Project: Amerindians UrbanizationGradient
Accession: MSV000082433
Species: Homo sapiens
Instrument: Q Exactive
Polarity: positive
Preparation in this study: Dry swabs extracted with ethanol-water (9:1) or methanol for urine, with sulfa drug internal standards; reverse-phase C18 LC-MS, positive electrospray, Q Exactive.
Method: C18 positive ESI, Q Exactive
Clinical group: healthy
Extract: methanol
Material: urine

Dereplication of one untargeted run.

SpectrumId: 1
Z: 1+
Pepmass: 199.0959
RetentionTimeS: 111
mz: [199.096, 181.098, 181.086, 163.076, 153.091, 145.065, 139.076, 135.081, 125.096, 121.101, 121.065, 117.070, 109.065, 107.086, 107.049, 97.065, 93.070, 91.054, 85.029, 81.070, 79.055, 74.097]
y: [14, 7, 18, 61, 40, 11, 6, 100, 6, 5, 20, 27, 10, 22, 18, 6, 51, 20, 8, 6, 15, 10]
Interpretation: Ion formula C10H15O4+; adduct and structure open.

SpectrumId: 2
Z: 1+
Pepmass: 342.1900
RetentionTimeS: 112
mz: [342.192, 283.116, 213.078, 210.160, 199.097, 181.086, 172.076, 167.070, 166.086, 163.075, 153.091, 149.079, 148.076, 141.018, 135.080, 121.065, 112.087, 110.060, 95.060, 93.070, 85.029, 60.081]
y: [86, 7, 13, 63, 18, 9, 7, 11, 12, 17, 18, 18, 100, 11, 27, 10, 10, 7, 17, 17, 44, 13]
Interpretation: CAR 10:3;O2, C17H27NO6, [M+H]+; acylcarnitine by its class-specific fragments.

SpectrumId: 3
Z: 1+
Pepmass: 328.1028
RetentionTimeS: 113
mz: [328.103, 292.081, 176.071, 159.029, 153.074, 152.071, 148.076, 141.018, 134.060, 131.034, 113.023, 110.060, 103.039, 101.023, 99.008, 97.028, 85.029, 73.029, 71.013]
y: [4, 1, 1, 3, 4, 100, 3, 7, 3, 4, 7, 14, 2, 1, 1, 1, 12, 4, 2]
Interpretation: The precursor loses C6H8O6 (an anhydro-hexuronic acid) to 152.071. [M+H]+ of Acetaminophen glucuronide (C14H17NO8); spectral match. CC(=O)Nc1ccc(OC2OC(C(=O)O)C(O)C(O)C2O)cc1 Regioisomers cannot be ruled out by MS2. Belongs to Organooxygen compounds.
